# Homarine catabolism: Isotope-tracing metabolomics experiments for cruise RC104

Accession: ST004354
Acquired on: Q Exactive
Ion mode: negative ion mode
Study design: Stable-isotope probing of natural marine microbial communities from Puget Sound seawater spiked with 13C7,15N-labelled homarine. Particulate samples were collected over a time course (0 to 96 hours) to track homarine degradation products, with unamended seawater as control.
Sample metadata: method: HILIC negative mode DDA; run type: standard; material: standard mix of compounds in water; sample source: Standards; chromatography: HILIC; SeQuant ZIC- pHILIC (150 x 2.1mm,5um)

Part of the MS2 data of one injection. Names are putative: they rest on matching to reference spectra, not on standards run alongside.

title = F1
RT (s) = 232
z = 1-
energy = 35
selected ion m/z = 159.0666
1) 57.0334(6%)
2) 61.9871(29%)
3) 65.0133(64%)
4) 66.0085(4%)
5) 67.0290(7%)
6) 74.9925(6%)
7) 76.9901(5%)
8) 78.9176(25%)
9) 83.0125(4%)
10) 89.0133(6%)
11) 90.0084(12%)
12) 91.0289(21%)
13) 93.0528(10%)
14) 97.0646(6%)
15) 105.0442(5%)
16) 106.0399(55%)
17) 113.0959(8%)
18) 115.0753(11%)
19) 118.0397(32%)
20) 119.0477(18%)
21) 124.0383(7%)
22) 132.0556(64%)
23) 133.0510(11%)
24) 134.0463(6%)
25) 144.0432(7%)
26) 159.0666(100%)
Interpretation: The ion is C8H7N4-. (p = 0.91).
Annotated peaks: m/z 159.0666 C8H7N4- precursor | m/z 144.0432 C7H4N4-• | m/z 133.0510 C6H5N4- (C2H2 lost) | m/z 132.0556 C7H6N3- (HCN lost) | m/z 119.0477 C6H5N3-• | m/z 118.0397 C6H4N3- (C2H3N lost) | m/z 106.0399 C5H4N3- (C3H3N lost) | m/z 105.0442 C6H5N2- (C2H2N2 lost) | m/z 91.0289 C5H3N2- (C3H4N2 lost) | m/z 90.0084 C4N3- (C4H7N lost) | m/z 67.0290 C3H3N2- (C5H4N2 lost) | m/z 65.0133 C3HN2- (C5H6N2 lost)

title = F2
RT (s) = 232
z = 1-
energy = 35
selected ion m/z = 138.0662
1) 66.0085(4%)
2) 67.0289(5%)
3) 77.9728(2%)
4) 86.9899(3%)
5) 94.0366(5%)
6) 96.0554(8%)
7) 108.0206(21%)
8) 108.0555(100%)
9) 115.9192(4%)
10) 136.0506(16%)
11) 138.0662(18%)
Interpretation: Likely formula C6H9N3O ([M-H]-, ion C6H8N3O-). (p = 0.90).
Annotated peaks: m/z 138.0662 C6H8N3O- precursor | m/z 108.0555 C5H6N3- (CH2O lost) | m/z 96.0554 C4H6N3- (C2H2O lost) | m/z 67.0289 C3H3N2- (C3H5NO lost)
Possible structures for C6H9N3O [M-H]- (probability): 4-Amino-5-hydroxymethyl-2-methylpyrimidine, Cc1ncc(CO)c(=N)[nH]1 (30%) | not listed (70%)

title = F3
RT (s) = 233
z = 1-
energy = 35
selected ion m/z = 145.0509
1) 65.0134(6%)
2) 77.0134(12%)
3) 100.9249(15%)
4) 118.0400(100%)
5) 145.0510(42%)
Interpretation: Likely formula C7H6N4 ([M-H]-, ion C7H5N4-). (p = 0.98).
Annotated peaks: m/z 145.0510 C7H5N4- precursor | m/z 118.0400 C6H4N3- (HCN lost) | m/z 77.0134 C4HN2- (C3H4N2 lost) | m/z 65.0134 C3HN2- (C4H4N2 lost)

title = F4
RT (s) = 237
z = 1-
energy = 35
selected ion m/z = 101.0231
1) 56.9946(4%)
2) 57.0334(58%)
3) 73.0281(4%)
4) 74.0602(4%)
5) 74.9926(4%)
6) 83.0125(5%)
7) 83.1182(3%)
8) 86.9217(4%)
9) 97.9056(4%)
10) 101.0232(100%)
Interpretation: The ion is C4H5O3-. (p = 0.92).
Annotated peaks: m/z 101.0232 C4H5O3- precursor | m/z 83.0125 C4H3O2- (H2O lost) | m/z 73.0281 C3H5O2- (CO lost) | m/z 57.0334 C3H5O- (CO2 lost)

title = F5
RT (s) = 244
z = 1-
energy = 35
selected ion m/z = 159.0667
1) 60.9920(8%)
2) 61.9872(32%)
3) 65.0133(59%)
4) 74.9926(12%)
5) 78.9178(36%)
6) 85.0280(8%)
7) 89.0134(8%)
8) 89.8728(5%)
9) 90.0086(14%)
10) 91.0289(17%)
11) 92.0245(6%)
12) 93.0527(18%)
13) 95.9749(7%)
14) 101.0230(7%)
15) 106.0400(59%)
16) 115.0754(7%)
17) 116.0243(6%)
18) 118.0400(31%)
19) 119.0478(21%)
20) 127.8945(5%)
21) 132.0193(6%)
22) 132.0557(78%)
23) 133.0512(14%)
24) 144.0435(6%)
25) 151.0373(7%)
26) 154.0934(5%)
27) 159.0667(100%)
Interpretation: The ion is C8H7N4-. (p = 0.91).
Annotated peaks: m/z 159.0667 C8H7N4- precursor | m/z 133.0512 C6H5N4- (C2H2 lost) | m/z 132.0557 C7H6N3- (HCN lost) | m/z 119.0478 C6H5N3-• | m/z 118.0400 C6H4N3- (C2H3N lost) | m/z 106.0400 C5H4N3- (C3H3N lost) | m/z 92.0245 C4H2N3- (C4H5N lost) | m/z 91.0289 C5H3N2- (C3H4N2 lost) | m/z 90.0086 C4N3- (C4H7N lost) | m/z 65.0133 C3HN2- (C5H6N2 lost)

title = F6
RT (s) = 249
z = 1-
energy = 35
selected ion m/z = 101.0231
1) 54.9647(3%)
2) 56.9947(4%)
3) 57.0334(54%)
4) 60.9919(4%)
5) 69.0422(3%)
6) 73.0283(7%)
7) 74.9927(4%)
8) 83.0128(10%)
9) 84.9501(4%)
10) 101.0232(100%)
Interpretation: The ion is C4H5O3-. (p = 0.92).
Annotated peaks: m/z 101.0232 C4H5O3- precursor | m/z 83.0128 C4H3O2- (H2O lost) | m/z 73.0283 C3H5O2- (CO lost) | m/z 60.9919 CHO3- (C3H4 lost) | m/z 57.0334 C3H5O- (CO2 lost)

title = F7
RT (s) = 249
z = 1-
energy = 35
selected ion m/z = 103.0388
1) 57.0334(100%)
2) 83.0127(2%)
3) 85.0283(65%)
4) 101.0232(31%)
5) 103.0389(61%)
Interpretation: The ion is C4H7O3-. (p = 0.92).
Annotated peaks: m/z 103.0389 C4H7O3- precursor | m/z 85.0283 C4H5O2- (H2O lost) | m/z 57.0334 C3H5O- (CH2O2 lost)

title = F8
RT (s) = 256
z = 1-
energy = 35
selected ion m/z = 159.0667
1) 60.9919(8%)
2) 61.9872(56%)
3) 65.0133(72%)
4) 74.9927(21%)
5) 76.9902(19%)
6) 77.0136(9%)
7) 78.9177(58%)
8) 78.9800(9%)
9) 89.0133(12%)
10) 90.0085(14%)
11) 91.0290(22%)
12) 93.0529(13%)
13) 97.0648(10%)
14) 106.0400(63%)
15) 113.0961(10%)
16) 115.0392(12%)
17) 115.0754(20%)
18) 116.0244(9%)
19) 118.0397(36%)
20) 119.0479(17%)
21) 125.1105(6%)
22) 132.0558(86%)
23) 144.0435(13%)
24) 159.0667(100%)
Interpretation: The ion is C8H7N4-. (p = 0.91).
Annotated peaks: m/z 159.0667 C8H7N4- precursor | m/z 144.0435 C7H4N4-• | m/z 132.0558 C7H6N3- (HCN lost) | m/z 119.0479 C6H5N3-• | m/z 118.0397 C6H4N3- (C2H3N lost) | m/z 106.0400 C5H4N3- (C3H3N lost) | m/z 91.0290 C5H3N2- (C3H4N2 lost) | m/z 90.0085 C4N3- (C4H7N lost) | m/z 77.0136 C4HN2- (C4H6N2 lost) | m/z 65.0133 C3HN2- (C5H6N2 lost)

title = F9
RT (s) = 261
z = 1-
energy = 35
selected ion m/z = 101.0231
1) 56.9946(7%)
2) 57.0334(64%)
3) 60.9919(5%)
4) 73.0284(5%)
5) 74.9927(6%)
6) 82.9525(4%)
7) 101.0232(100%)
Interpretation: The ion is C4H5O3-. (p = 0.92).
Annotated peaks: m/z 101.0232 C4H5O3- precursor | m/z 73.0284 C3H5O2- (CO lost) | m/z 60.9919 CHO3- (C3H4 lost) | m/z 57.0334 C3H5O- (CO2 lost)

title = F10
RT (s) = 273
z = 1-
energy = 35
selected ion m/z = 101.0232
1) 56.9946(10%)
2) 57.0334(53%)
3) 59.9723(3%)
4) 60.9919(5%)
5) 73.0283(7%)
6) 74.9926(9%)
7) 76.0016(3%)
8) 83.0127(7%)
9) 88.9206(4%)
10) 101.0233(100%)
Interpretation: The ion is C4H5O3-. (p = 0.92).
Annotated peaks: m/z 101.0233 C4H5O3- precursor | m/z 83.0127 C4H3O2- (H2O lost) | m/z 73.0283 C3H5O2- (CO lost) | m/z 60.9919 CHO3- (C3H4 lost) | m/z 57.0334 C3H5O- (CO2 lost)

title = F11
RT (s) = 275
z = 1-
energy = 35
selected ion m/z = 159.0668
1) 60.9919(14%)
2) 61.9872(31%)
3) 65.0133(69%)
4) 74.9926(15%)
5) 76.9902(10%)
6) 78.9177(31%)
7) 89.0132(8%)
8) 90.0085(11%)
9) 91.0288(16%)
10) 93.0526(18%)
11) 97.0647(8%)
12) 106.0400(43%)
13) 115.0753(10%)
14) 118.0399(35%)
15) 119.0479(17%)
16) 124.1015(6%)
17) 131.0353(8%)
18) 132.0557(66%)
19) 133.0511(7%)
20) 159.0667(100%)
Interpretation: The ion is C8H7N4-. (p = 0.91).
Annotated peaks: m/z 159.0667 C8H7N4- precursor | m/z 133.0511 C6H5N4- (C2H2 lost) | m/z 132.0557 C7H6N3- (HCN lost) | m/z 119.0479 C6H5N3-• | m/z 118.0399 C6H4N3- (C2H3N lost) | m/z 106.0400 C5H4N3- (C3H3N lost) | m/z 91.0288 C5H3N2- (C3H4N2 lost) | m/z 90.0085 C4N3- (C4H7N lost) | m/z 65.0133 C3HN2- (C5H6N2 lost)

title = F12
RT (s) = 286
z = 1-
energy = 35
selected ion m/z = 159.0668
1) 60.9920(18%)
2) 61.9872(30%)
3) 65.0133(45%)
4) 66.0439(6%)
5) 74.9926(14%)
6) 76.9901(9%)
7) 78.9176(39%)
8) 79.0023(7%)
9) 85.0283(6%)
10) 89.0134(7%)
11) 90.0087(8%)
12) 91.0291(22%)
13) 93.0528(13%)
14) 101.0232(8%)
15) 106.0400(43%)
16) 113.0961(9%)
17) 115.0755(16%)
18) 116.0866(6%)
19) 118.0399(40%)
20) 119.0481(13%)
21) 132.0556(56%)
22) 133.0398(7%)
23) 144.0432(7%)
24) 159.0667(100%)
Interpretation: The ion is C8H7N4-. (p = 0.91).
Annotated peaks: m/z 159.0667 C8H7N4- precursor | m/z 144.0432 C7H4N4-• | m/z 132.0556 C7H6N3- (HCN lost) | m/z 119.0481 C6H5N3-• | m/z 118.0399 C6H4N3- (C2H3N lost) | m/z 106.0400 C5H4N3- (C3H3N lost) | m/z 91.0291 C5H3N2- (C3H4N2 lost) | m/z 90.0087 C4N3- (C4H7N lost) | m/z 65.0133 C3HN2- (C5H6N2 lost)

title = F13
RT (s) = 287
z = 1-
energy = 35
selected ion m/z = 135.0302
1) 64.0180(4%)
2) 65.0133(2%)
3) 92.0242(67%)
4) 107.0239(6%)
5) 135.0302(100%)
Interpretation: Putatively Allopurinol (C5H4N4O, [M-H]-): O=c1[nH]cnc2[nH]ncc12.
Annotated peaks: m/z 135.0302 C5H3N4O- precursor | m/z 92.0242 C4H2N3- (HNCO lost) | m/z 65.0133 C3HN2- (C2H2N2O lost) | m/z 64.0180 C4H2N- (CHN3O lost)

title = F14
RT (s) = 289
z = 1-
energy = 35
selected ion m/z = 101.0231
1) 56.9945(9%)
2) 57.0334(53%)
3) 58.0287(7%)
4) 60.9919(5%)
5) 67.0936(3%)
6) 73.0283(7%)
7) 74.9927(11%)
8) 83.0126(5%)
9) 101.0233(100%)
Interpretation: The ion is C4H5O3-. (p = 0.92).
Annotated peaks: m/z 101.0233 C4H5O3- precursor | m/z 83.0126 C4H3O2- (H2O lost) | m/z 73.0283 C3H5O2- (CO lost) | m/z 60.9919 CHO3- (C3H4 lost) | m/z 57.0334 C3H5O- (CO2 lost)

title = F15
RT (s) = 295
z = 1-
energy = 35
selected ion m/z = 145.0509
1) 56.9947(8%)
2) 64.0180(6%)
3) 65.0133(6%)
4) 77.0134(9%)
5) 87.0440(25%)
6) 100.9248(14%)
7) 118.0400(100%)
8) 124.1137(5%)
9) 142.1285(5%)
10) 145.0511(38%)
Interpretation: Likely formula C7H6N4 ([M-H]-, ion C7H5N4-). (p = 0.95).
Annotated peaks: m/z 145.0511 C7H5N4- precursor | m/z 118.0400 C6H4N3- (HCN lost) | m/z 77.0134 C4HN2- (C3H4N2 lost) | m/z 65.0133 C3HN2- (C4H4N2 lost) | m/z 64.0180 C4H2N- (C3H3N3 lost)

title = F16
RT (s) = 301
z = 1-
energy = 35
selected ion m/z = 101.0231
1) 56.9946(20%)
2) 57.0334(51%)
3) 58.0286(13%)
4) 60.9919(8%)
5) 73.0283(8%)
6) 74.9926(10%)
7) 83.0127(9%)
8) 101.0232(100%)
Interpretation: The ion is C4H5O3-. (p = 0.92).
Annotated peaks: m/z 101.0232 C4H5O3- precursor | m/z 83.0127 C4H3O2- (H2O lost) | m/z 73.0283 C3H5O2- (CO lost) | m/z 60.9919 CHO3- (C3H4 lost) | m/z 57.0334 C3H5O- (CO2 lost)

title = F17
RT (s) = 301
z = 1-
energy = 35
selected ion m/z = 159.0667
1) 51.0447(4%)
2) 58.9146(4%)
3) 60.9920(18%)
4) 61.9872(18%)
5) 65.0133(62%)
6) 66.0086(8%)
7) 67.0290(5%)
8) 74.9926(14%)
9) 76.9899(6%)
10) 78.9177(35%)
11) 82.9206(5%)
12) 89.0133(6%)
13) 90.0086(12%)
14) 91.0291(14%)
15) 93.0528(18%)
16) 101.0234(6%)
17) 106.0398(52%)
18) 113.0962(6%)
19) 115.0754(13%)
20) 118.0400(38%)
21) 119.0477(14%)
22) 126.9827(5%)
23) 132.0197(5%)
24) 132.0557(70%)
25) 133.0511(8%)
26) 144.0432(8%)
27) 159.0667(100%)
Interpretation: The ion is C8H7N4-. (p = 0.91).
Annotated peaks: m/z 159.0667 C8H7N4- precursor | m/z 144.0432 C7H4N4-• | m/z 133.0511 C6H5N4- (C2H2 lost) | m/z 132.0557 C7H6N3- (HCN lost) | m/z 119.0477 C6H5N3-• | m/z 118.0400 C6H4N3- (C2H3N lost) | m/z 106.0398 C5H4N3- (C3H3N lost) | m/z 91.0291 C5H3N2- (C3H4N2 lost) | m/z 90.0086 C4N3- (C4H7N lost) | m/z 67.0290 C3H3N2- (C5H4N2 lost) | m/z 65.0133 C3HN2- (C5H6N2 lost)

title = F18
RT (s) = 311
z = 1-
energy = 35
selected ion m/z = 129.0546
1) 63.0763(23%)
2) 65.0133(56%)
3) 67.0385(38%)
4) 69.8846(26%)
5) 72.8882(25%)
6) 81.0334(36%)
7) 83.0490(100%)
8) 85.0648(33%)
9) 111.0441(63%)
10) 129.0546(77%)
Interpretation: The ion is C6H9O3-. (p = 0.91).
Annotated peaks: m/z 129.0546 C6H9O3- precursor | m/z 111.0441 C6H7O2- (H2O lost) | m/z 85.0648 C5H9O- (CO2 lost) | m/z 83.0490 C5H7O- (CH2O2 lost) | m/z 81.0334 C5H5O- (CH4O2 lost)

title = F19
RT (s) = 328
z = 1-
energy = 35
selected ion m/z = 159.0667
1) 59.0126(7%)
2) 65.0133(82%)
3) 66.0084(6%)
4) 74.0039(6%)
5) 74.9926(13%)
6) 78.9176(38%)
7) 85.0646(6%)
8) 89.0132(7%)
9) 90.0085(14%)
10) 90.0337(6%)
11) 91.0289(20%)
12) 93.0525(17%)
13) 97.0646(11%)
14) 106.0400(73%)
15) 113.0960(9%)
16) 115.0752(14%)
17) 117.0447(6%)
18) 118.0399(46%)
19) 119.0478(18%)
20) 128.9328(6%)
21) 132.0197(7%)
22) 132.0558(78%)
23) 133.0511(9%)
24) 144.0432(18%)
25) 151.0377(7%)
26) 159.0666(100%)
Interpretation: The ion is C8H7N4-. (p = 0.91).
Annotated peaks: m/z 159.0666 C8H7N4- precursor | m/z 144.0432 C7H4N4-• | m/z 133.0511 C6H5N4- (C2H2 lost) | m/z 132.0558 C7H6N3- (HCN lost) | m/z 119.0478 C6H5N3-• | m/z 118.0399 C6H4N3- (C2H3N lost) | m/z 117.0447 C7H5N2- (CH2N2 lost) | m/z 106.0400 C5H4N3- (C3H3N lost) | m/z 91.0289 C5H3N2- (C3H4N2 lost) | m/z 90.0337 C6H4N- (C2H3N3 lost) | m/z 90.0085 C4N3- (C4H7N lost) | m/z 65.0133 C3HN2- (C5H6N2 lost)

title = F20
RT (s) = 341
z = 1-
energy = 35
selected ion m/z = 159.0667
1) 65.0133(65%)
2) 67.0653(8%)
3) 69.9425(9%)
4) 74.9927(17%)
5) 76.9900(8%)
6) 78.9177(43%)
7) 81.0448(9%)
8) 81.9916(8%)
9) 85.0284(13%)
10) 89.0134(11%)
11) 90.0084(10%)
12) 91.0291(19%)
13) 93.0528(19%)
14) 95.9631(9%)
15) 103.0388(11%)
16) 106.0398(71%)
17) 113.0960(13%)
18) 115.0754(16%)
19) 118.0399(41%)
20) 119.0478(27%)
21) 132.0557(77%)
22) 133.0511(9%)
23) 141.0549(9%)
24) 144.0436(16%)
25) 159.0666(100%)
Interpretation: The ion is C8H7N4-. (p = 0.91).
Annotated peaks: m/z 159.0666 C8H7N4- precursor | m/z 144.0436 C7H4N4-• | m/z 133.0511 C6H5N4- (C2H2 lost) | m/z 132.0557 C7H6N3- (HCN lost) | m/z 119.0478 C6H5N3-• | m/z 118.0399 C6H4N3- (C2H3N lost) | m/z 106.0398 C5H4N3- (C3H3N lost) | m/z 91.0291 C5H3N2- (C3H4N2 lost) | m/z 90.0084 C4N3- (C4H7N lost) | m/z 81.0448 C4H5N2- (C4H2N2 lost) | m/z 65.0133 C3HN2- (C5H6N2 lost)

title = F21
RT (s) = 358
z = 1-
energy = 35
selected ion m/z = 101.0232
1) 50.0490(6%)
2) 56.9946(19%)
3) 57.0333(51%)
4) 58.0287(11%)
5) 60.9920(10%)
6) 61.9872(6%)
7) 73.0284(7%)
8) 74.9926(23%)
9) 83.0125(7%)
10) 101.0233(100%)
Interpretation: The ion is C4H5O3-. (p = 0.92).
Annotated peaks: m/z 101.0233 C4H5O3- precursor | m/z 83.0125 C4H3O2- (H2O lost) | m/z 73.0284 C3H5O2- (CO lost) | m/z 60.9920 CHO3- (C3H4 lost) | m/z 57.0333 C3H5O- (CO2 lost)

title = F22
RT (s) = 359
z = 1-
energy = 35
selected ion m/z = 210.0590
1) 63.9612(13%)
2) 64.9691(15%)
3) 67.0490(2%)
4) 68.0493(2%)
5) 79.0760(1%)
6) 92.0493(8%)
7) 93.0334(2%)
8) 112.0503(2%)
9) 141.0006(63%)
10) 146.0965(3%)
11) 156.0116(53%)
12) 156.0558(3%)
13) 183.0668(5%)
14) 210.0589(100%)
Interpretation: Tentative composition C10H12NO2S-. Likely class: Benzene and substituted derivatives. (p = 0.64).
Annotated peaks: m/z 210.0589 C10H12NO2S- precursor | m/z 156.0116 C6H6NO2S- (C4H6 lost) | m/z 146.0965 C10H12N- (O2S lost) | m/z 141.0006 C6H5O2S- (C4H7N lost) | m/z 92.0493 C6H6N- (C4H6O2S lost) | m/z 64.9691 HO2S- (C10H11N lost)
Possible structures for C10H13NO2S [M-H]- (probability): N-but-3-enylbenzenesulfonamide, C=CCCNS(=O)(=O)c1ccccc1 (51%) | not listed (49%)
